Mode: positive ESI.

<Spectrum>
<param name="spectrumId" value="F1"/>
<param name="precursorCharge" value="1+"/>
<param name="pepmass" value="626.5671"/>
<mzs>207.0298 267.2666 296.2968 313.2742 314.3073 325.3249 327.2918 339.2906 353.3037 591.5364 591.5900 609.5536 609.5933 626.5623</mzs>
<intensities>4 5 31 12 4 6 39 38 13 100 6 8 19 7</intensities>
<assignment>"" "" "C19H38NO+" "C19H37O3+" "C19H40NO2+" "" "C20H39O3+" "C21H39O3+" "C22H41O3+" "C38H71O4+ (H2O + NH3 lost)" "" "" "" ""</assignment>
</Spectrum>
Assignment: Ion formula C38H76NO5+; adduct and structure open. Class: Glycerolipids. Estimated probability 1.00. RT 8.3 min.

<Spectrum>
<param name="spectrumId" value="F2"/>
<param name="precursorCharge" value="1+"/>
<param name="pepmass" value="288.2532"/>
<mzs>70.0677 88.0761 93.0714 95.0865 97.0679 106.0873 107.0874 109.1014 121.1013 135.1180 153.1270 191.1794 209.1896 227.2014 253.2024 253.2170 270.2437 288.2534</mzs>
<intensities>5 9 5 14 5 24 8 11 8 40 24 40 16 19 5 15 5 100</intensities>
<assignment>"" "C4H10NO+" "" "C7H11+ (C9H23NO3 lost)" "" "C4H12NO2+ (C12H22O lost)" "" "C8H13+ (C8H21NO3 lost)" "C9H13+ (C7H21NO3 lost)" "C10H15+ (C6H19NO3 lost)" "C10H17O+ (C6H17NO2 lost)" "C14H23+ (C2H11NO3 lost)" "C14H25O+ (C2H9NO2 lost)" "C14H27O2+ (C2H7NO lost)" "" "C16H29O2+ (H2O + NH3 lost)" "C16H32NO2+ (H2O lost)" "C16H34NO3+ (precursor)"</assignment>
</Spectrum>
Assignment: Ion formula C16H34NO3+; adduct and structure open. Estimated probability 1.00. RT 0.9 min.

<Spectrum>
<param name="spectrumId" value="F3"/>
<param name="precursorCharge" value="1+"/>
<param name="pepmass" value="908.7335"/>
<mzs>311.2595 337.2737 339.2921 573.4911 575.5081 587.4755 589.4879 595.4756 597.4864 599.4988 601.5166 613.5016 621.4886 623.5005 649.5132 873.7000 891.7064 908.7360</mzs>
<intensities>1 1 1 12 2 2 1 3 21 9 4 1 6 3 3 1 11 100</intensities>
<assignment>"C19H35O3+" "C21H37O3+" "" "" "" "" "" "C39H63O4+" "C39H65O4+" "" "C39H69O4+" "C36H69O7+" "C41H65O4+" "" "" "C57H93O6+ (H2O + NH3 lost)" "C57H95O7+ (NH3 lost)" "C57H98NO7+ (precursor)"</assignment>
</Spectrum>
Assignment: Ion formula C57H98NO7+; adduct and structure open. Class: Glycerolipids. Estimated probability 0.98. RT 9.5 min.

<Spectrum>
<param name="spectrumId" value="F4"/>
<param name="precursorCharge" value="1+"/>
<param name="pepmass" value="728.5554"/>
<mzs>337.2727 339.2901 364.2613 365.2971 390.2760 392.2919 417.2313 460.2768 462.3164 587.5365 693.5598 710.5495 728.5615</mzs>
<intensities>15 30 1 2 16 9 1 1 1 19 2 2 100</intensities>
<assignment>"C21H37O3+" "C21H39O3+" "C18H39NO4P+" "" "C20H41NO4P+" "C20H43NO4P+" "" "" "" "" "" "C41H77NO6P+ (H2O lost)" "C41H79NO7P+ (precursor)"</assignment>
</Spectrum>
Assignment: Likely formula C41H78NO7P ([M+H]+, ion C41H79NO7P+). Class: Glycerophospholipids. Estimated probability 0.97. RT 7.3 min.

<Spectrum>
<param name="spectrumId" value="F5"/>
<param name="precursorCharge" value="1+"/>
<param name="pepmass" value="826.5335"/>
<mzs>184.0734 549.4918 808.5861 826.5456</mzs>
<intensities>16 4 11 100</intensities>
<assignment>"C5H15NO4P+" "" "" "C48H77NO8P+ (precursor)"</assignment>
</Spectrum>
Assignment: [M+H]+ of PC 40:10, C48H76NO8P (rule-based lipid annotation). Only the total of carbons and double bonds is known. RT 5.0 min.

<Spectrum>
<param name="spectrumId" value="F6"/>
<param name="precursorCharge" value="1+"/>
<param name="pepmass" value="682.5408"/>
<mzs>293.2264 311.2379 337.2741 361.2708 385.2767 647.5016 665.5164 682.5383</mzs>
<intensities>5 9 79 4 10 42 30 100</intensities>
<assignment>"C22H29+" "C22H31O+" "C21H37O3+" "" "C25H37O3+" "C43H67O4+ (H2O + NH3 lost)" "C43H69O5+ (NH3 lost)" "C43H72NO5+ (precursor)"</assignment>
</Spectrum>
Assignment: Head-group and chain ions give diacylglycerol: DG 18:2_22:6, C43H68O5, [M+NH4]+. Chain lengths come from the fragments; sn-positions and double-bond positions are open. RT 7.2 min.

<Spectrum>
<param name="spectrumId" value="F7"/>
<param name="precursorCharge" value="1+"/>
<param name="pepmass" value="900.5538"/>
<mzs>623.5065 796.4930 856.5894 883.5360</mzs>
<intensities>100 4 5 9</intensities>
<assignment>"C41H67O4+" "C46H71NO8P+ (CH12O5 lost)" "" "C47H80O13P+ (NH3 lost)"</assignment>
</Spectrum>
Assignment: Likely formula C47H79O13P ([M+NH4]+, ion C47H83NO13P+). Class: Glycerophospholipids. Estimated probability 0.96. RT 5.2 min.

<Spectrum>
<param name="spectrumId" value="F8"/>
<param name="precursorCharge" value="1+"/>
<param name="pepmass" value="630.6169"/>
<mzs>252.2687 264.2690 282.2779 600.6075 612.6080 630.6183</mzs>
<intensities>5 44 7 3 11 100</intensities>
<assignment>"C17H34N+" "C18H34N+" "" "C41H78NO+ (CH2O lost)" "C42H78NO+ (H2O lost)" "C42H80NO2+ (precursor)"</assignment>
</Spectrum>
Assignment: Ion formula C42H80NO2+; adduct and structure open. Class: Sphingolipids. Estimated probability 1.00. RT 8.6 min.

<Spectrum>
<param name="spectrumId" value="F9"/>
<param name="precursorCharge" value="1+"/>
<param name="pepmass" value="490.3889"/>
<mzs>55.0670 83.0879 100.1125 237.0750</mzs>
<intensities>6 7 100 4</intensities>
<assignment>"" "" "C6H14N+" ""</assignment>
</Spectrum>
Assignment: Ion formula C30H52NO4+; adduct and structure open. Class: Steroids and steroid derivatives. Estimated probability 0.99. RT 4.2 min.

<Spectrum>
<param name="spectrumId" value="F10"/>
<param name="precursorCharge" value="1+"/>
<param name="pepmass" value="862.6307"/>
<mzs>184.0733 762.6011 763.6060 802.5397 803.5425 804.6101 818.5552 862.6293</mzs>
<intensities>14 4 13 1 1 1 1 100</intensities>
<assignment>"C5H15NO4P+" "" "" "" "" "" "" "C50H89NO8P+ (precursor)"</assignment>
</Spectrum>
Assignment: Fragments are those of a phosphatidylcholine. Mass fits PC 42:6, C50H88NO8P, as [M+H]+. Only the total of carbons and double bonds is known. RT 7.2 min.

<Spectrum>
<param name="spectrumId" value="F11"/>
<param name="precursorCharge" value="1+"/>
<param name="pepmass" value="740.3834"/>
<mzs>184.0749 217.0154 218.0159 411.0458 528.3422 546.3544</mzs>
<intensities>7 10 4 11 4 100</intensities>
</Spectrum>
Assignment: Formula C40H47F2N9O3 ([M+H]+), rings plus double bonds: 21. No structure assigned. RT 1.7 min.

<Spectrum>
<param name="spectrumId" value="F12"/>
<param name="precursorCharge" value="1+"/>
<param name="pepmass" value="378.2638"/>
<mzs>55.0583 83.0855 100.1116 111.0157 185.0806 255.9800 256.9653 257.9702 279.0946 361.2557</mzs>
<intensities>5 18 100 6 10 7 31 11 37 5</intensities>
<assignment>"" "C6H11+" "C6H14N+" "" "C9H13O4+ (C13H23N lost)" "" "" "" "" ""</assignment>
</Spectrum>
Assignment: Likely formula C22H35NO4 ([M+H]+, ion C22H36NO4+). Estimated probability 0.92. RT 1.2 min.

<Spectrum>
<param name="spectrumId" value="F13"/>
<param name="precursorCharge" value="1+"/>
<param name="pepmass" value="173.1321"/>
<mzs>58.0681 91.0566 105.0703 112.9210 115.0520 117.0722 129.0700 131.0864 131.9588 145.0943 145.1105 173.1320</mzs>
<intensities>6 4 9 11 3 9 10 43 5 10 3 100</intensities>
<assignment>"" "" "C8H9+ (C5H8 lost)" "" "" "" "C10H9+ (C3H8 lost)" "C10H11+ (C3H6 lost)" "" "" "" "C13H17+ (precursor)"</assignment>
</Spectrum>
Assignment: Ion formula C13H17+; adduct and structure open. Estimated probability 0.96. RT 3.1 min.

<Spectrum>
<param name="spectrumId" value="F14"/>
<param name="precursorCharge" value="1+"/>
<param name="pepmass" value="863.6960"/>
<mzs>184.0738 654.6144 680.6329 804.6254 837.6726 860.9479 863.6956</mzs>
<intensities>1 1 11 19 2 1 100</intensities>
<assignment>"" "C42H81NNaO2+" "" "C46H88NNaO6P+ (C3H9N lost)" "" "" "C49H97N2NaO6P+ (precursor)"</assignment>
</Spectrum>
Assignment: Likely formula C49H97N2O6P ([M+Na]+, ion C49H97N2NaO6P+). Estimated probability 0.94. RT 8.3 min.

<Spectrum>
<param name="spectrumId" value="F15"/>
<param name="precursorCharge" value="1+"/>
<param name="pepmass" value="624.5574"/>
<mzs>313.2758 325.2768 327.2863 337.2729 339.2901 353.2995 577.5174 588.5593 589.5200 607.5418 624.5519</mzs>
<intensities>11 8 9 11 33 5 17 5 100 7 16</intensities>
<assignment>"C19H37O3+" "" "" "C21H37O3+" "C21H39O3+" "" "C37H69O4+ (CH5NO lost)" "" "C38H69O4+ (H2O + NH3 lost)" "" "C38H74NO5+ (precursor)"</assignment>
</Spectrum>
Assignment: Head-group and chain ions give diacylglycerol: DG 17:1_18:1, C38H70O5, [M+NH4]+. Chain lengths come from the fragments; sn-positions and double-bond positions are open. RT 8.0 min.

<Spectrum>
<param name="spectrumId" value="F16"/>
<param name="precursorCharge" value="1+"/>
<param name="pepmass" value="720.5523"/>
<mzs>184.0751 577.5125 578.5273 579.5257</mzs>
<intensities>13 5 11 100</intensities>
<assignment>"C12H10NO+" "" "C33H73NO4P+ (C6H6O4 lost)" ""</assignment>
</Spectrum>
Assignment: Ion formula C39H79NO8P+; adduct and structure open. Estimated probability 1.00. RT 6.9 min.

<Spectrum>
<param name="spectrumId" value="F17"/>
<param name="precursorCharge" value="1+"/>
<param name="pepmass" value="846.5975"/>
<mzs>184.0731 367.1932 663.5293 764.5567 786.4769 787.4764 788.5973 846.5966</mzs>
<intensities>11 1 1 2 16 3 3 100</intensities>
<assignment>"C5H15NO4P+" "" "" "C44H79NO7P+ (C5H6O lost)" "" "" "C47H83NO6P+ (C2H2O2 lost)" "C49H85NO8P+ (precursor)"</assignment>
</Spectrum>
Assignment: Formula only (level 4): ion C49H85NO8P+; adduct uncertain. RT 6.6 min.

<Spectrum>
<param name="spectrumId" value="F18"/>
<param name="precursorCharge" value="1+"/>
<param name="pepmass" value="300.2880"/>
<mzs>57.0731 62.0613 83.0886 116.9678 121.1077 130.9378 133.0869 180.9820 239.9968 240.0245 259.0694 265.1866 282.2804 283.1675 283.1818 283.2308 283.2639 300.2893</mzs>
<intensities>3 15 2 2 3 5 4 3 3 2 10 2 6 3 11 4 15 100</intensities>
<assignment>"" "" "" "" "" "" "" "" "" "" "" "" "C18H36NO+ (H2O lost)" "" "" "" "C18H35O2+ (NH3 lost)" "C18H38NO2+ (precursor)"</assignment>
</Spectrum>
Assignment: Fragments are those of a N-acylethanolamine. Mass fits NAE 16:0, C18H37NO2, as [M+H]+. RT 2.4 min.

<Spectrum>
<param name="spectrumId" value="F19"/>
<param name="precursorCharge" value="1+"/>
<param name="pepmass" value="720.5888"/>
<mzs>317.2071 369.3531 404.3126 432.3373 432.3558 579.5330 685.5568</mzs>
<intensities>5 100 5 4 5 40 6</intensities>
<assignment>"" "C27H45+" "" "" "" "C37H71O4+ (C10H7N lost)" "C47H73O3+ (H2O + NH3 lost)"</assignment>
</Spectrum>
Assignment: Likely formula C47H74O4 ([M+NH4]+, ion C47H78NO4+). Class: Steroids and steroid derivatives. Estimated probability 0.96. RT 8.6 min.
Structure candidates for C47H74O4 [M+NH4]+, most likely first: CCCCCC(O)C=CC1C(=O)C=CC1CC=CCCCC(=O)OC1CCC2(C)C(=CCC3C2CCC2(C)C(C(C)CCCC(C)C)CCC32)C1, p=54% | not listed, p=46%

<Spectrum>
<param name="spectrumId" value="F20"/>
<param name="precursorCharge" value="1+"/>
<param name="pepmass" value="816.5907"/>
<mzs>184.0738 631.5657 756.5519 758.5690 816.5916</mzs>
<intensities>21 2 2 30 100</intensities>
<assignment>"C5H15NO4P+" "C41H75O4+ (C7H8NO3P lost)" "" "" "C48H83NO7P+ (precursor)"</assignment>
</Spectrum>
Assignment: Level 3: PC O-40:8 | C48H82NO7P | [M+H]+. Sum composition; the individual chains are not resolved. RT 6.6 min.

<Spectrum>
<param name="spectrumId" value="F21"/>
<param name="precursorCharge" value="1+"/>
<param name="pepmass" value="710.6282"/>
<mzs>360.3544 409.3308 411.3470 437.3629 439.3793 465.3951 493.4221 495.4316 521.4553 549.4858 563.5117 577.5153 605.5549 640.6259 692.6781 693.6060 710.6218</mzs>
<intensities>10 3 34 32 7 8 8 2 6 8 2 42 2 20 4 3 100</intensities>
<assignment>"" "C25H45O4+" "C25H47O4+" "C27H49O4+" "C27H51O4+" "C29H53O4+" "" "" "C33H61O4+ (C10H23NO2 lost)" "C35H65O4+ (C8H19NO2 lost)" "" "" "" "C40H82NO4+ (C3H2O2 lost)" "" "C43H81O6+ (NH3 lost)" ""</assignment>
</Spectrum>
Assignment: Precursor ion composition C43H84NO6+; no structure assigned. RT 9.3 min.

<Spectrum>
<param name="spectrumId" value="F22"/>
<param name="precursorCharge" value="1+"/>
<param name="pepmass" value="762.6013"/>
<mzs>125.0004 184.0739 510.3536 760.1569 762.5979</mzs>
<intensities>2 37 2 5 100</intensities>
<assignment>"C2H6O4P+" "C5H15NO4P+" "C25H53NO7P+" "" "C42H85NO8P+ (precursor)"</assignment>
</Spectrum>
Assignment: Lipid: PC 34:0 (C42H84NO8P, [M+H]+). Only the total of carbons and double bonds is known. RT 7.2 min.

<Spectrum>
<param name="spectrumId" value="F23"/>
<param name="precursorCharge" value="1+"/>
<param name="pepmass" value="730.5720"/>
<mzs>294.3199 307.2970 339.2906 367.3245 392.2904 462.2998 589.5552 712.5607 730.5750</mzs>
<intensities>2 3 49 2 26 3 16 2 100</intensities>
<assignment>"" "" "C21H39O3+" "" "" "C23H45NO6P+" "C39H73O3+ (C2H8NO4P lost)" "" "C41H81NO7P+ (precursor)"</assignment>
</Spectrum>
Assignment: Ion formula C41H81NO7P+; adduct and structure open. Class: Glycerophospholipids. Estimated probability 1.00. RT 7.8 min.

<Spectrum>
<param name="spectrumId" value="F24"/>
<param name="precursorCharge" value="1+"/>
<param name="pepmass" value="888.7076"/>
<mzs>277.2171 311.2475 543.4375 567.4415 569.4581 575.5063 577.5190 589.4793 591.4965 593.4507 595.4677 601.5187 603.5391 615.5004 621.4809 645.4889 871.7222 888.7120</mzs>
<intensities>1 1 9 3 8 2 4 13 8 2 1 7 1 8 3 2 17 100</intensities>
<assignment>"C18H29O2+" "" "" "C37H59O4+" "C37H61O4+" "C37H67O4+" "C37H69O4+" "" "C37H67O5+" "" "" "C39H69O4+" "" "C39H67O5+" "" "C43H65O4+" "" "C57H94NO6+ (precursor)"</assignment>
</Spectrum>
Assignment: triacylglycerol; TG 54:10; C57H90O6; [M+NH4]+. RT 9.4 min.

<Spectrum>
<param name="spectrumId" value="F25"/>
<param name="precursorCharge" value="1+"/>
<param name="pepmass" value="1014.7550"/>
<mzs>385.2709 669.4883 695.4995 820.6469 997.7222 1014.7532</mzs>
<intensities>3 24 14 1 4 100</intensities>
<assignment>"" "C45H65O4+" "" "C52H86NO6+ (C15H14 lost)" "" "C67H100NO6+ (precursor)"</assignment>
</Spectrum>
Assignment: Best ion formula, uncertain: C67H100NO6+. RT 9.6 min.

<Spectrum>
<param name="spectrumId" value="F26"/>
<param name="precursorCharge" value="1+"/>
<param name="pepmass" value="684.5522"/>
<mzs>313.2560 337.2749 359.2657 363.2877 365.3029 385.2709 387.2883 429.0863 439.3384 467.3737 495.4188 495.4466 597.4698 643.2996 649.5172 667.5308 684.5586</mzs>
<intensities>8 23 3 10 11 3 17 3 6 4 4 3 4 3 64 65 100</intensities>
<assignment>"" "C21H37O3+" "" "" "" "" "C25H39O3+" "" "" "C28H51O5+" "C34H55O2+ (C9H19NO3 lost)" "" "" "" "C43H69O4+ (H2O + NH3 lost)" "C43H71O5+ (NH3 lost)" "C43H74NO5+ (precursor)"</assignment>
</Spectrum>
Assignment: Level 3: DG 40:7 | C43H70O5 | [M+NH4]+. Sum composition; the individual chains are not resolved. RT 7.4 min.

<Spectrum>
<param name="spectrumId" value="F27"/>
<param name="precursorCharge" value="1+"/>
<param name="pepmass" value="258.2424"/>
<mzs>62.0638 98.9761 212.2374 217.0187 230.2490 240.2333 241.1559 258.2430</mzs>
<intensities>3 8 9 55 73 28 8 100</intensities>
<assignment>"" "" "C14H30N+ (CH2O2 lost)" "" "C14H32NO+ (CO lost)" "C15H30NO+ (H2O lost)" "" "C15H32NO2+ (precursor)"</assignment>
</Spectrum>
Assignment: Likely formula C15H31NO2 ([M+H]+, ion C15H32NO2+). Estimated probability 0.94. RT 1.3 min.

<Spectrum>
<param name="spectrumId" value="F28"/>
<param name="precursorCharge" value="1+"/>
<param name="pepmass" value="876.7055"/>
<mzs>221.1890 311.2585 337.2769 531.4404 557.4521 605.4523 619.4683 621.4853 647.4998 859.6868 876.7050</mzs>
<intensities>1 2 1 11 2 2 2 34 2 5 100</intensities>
<assignment>"" "C19H35O3+" "" "C34H59O4+" "" "" "" "C41H65O4+" "" "C56H91O6+ (NH3 lost)" "C56H94NO6+ (precursor)"</assignment>
</Spectrum>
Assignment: [M+NH4]+ of TG 53:9, C56H90O6 (rule-based lipid annotation). Only the total of carbons and double bonds is known. RT 9.6 min.

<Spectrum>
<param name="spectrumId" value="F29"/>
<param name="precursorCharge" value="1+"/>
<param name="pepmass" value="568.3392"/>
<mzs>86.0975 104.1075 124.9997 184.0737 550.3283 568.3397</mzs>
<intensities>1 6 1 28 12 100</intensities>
<assignment>"C5H12N+" "C5H14NO+" "C2H6O4P+" "C5H15NO4P+" "C30H49NO6P+ (H2O lost)" "C30H51NO7P+ (precursor)"</assignment>
</Spectrum>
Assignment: Level 3: LPC 22:6 | C30H50NO7P | [M+H]+. Double-bond position and branching are not determined. RT 1.3 min.

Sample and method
Source: Homo sapiens
Sample metadata: method: positive mode QTOF; material: fasted plasma; clinical group: healthy control
Project: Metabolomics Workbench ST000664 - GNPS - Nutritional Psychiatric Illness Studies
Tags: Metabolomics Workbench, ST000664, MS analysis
